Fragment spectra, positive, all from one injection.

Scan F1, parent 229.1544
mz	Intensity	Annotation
84.0470	0.08
84.0829	0.13
86.0957	0.58	C5H12N+
95.0572	0.05
115.0595	0.09
116.0699	1.00	C5H10NO2+
116.1137	0.09
117.0701	0.08	C9H9+
119.0709	0.08	C5H11O3+
120.0615	0.09
140.0638	0.11
159.0936	0.07
162.9839	0.06
181.0612	0.06
183.0942	0.06
185.0795	0.06
210.0461	0.06
212.0685	0.05
Which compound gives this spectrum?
Ion C11H21N2O3+, likely [M+H]+ of C11H20N2O3; structure open. Class: Carboxylic acids and derivatives. (p = 0.94). RT 43 s.
Structure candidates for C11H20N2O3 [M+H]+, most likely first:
- H-Ile-Pro-OH, CCC(C)C(N)C(=O)N1CCCC1C(=O)O: 0.09
- Leucylproline, CC(C)CC(N)C(=O)N1CCCC1C(=O)O: 0.06
- not listed: 0.85

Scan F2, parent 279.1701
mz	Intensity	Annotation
84.0819	0.08
86.0939	0.23
93.0446	0.05	C5H5N2+
102.0488	0.06
103.0536	0.19	C8H7+
104.0518	0.07
115.0528	0.07
120.0805	1.00	C8H10N+
121.0846	0.09
134.0939	0.05
139.0854	0.12	C7H11N2O+
159.0071	0.06
159.1051	0.05
163.1046	0.04
192.0851	0.05
218.1568	0.05
222.1489	0.05	C13H20NO2+ loss of C2H3NO
233.1368	0.05
What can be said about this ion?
Ion C15H23N2O3+, likely [M+H]+ of C15H22N2O3; structure open. (p = 0.92). RT 177 s.

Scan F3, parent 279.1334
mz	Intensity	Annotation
91.0540	0.24	C7H7+
103.0544	0.06	C8H7+
107.0488	0.04	C7H7O+
110.0704	0.06
114.0597	0.06
116.0693	0.17	C5H10NO2+
118.0665	0.06
119.0483	0.41	C8H7O+
120.0504	0.03
123.0424	0.04
132.0837	0.05
136.0751	1.00	C8H10NO+
137.0805	0.06
158.0611	0.05
165.0537	0.05	C9H9O3+
201.0470	0.04
234.1173	0.04
263.0893	0.03
Which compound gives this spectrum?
tyrosyl-proline, NC(Cc1ccc(O)cc1)C(=O)N1CCCC1C(=O)O or a close isomer (C14H18N2O4, [M+H]+). (p = 0.90). RT 35 s.
Structure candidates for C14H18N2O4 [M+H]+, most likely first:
- tyrosyl-proline, NC(Cc1ccc(O)cc1)C(=O)N1CCCC1C(=O)O: 0.90
- not listed: 0.10

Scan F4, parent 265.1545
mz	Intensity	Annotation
86.0976	0.07
91.0552	0.08
92.0749	0.07
103.0575	0.10
105.0782	0.07
107.0457	0.09	C2H7N2O3+
118.0590	0.06
120.0807	1.00	C8H10N+
121.0842	0.11
143.0729	0.09
147.0809	0.06	C10H11O+
157.0737	0.07
167.0921	0.07
203.0858	0.07
220.0384	0.09
221.1230	0.06
240.1264	0.06
245.0341	0.09
Annotation?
Ion C14H21N2O3+, likely [M+H]+ of C14H20N2O3; structure open. (p = 0.95). RT 80 s.

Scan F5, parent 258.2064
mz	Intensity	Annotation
81.0709	0.03
121.1004	0.03
140.1070	0.02
222.1851	0.47	C14H24NO+ loss of 2 H2O
223.1867	0.07
240.1953	1.00	C14H26NO2+ loss of H2O
241.1987	0.17
242.2057	0.04
258.2058	0.29	C14H28NO3+ precursor
What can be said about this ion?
Ion C14H28NO3+, likely [M+H]+ of C14H27NO3; structure open. (p = 0.92). RT 175 s.
Structure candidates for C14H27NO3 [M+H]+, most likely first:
- CC1NC(CCCCCCCC(=O)O)CCC1O: 0.21
- not listed: 0.79

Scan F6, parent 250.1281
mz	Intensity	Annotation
84.0800	0.10	C5H10N+
114.0901	0.07	C6H12NO+
131.0576	0.21
137.0457	0.07
138.0925	0.06
142.0846	0.13
150.0546	0.08	C8H8NO2+
150.0907	0.09	C9H12NO+
153.0396	0.10	C4H9O6+ loss of C6H11N
154.0895	0.06
168.1006	0.45	C9H14NO2+ loss of CH6O4
186.1125	1.00	C9H16NO3+ loss of CH2O2 + H2O
187.1153	0.10
196.0964	0.16	C10H14NO3+ loss of 3 H2O
197.0993	0.08
207.1132	0.07
214.1063	0.31	C10H16NO4+ loss of 2 H2O
232.1167	0.24	C10H18NO5+ loss of H2O
Identity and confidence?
Ion C10H20NO6+, likely [M+H]+ of C10H19NO6; structure open. (p = 0.95). RT 20 s.
Structure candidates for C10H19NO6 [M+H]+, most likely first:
- CC(C)C(NCC(=O)C(O)C(O)CO)C(=O)O: 0.30
- O=C(O)CCCCNCC1(O)OCC(O)C1O: 0.08
- not listed: 0.62

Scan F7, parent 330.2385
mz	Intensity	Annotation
86.0972	0.29
105.0329	0.12	C7H5O+
107.0477	0.12	C5H5N3+•
110.0730	0.11
112.0862	0.11	C5H10N3+
120.0774	0.12
130.0640	0.17	C9H8N+
132.0800	0.11	C9H10N+
136.0744	0.12	C8H10NO+
149.0589	0.23	C9H9O2+
164.0917	0.13	C6H14NO4+
171.1485	1.00	C9H19N2O+
173.1298	0.13
199.1462	0.13
213.0894	0.12
223.0711	0.10
231.1763	0.21
232.1775	0.11
Best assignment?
Composition C16H32N3O4+; not identified further. (p = 0.91). RT 168 s.
Structure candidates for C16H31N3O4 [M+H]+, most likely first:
- Val-Val-Ile, CCC(C)C(NC(=O)C(NC(=O)C(N)C(C)C)C(C)C)C(=O)O: 0.21
- not listed: 0.79

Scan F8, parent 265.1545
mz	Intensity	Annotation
95.1314	0.08
100.0708	0.06
101.0806	0.06
103.0530	0.35	C8H7+
116.0666	0.05
119.0335	0.06
120.0801	1.00	C8H10N+
120.1186	0.05
121.0836	0.25
122.0580	0.06
133.0222	0.05
163.0375	0.05
175.1227	0.07	C11H15N2+ loss of C3H6O3
177.0645	0.06	C9H9N2O2+ loss of C5H12O
190.0882	0.05
197.1261	0.05
205.0765	0.05
240.1580	0.05
Identity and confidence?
Ion C14H21N2O3+, likely [M+H]+ of C14H20N2O3; structure open. Class: Carboxylic acids and derivatives. (p = 0.99). RT 103 s.
Structure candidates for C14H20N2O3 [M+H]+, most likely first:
- Phenylalanylvaline, CC(C)C(NC(=O)C(N)Cc1ccccc1)C(=O)O: 0.13
- not listed: 0.87

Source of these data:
Organism: Mus musculus
Instrument: impact
Sample metadata: extract: methanol-water (1:1); health: healthy; method: C18 RP-UHPLC, Bruker Maxis Impact, positive ESI; material: caecum tissue
Study: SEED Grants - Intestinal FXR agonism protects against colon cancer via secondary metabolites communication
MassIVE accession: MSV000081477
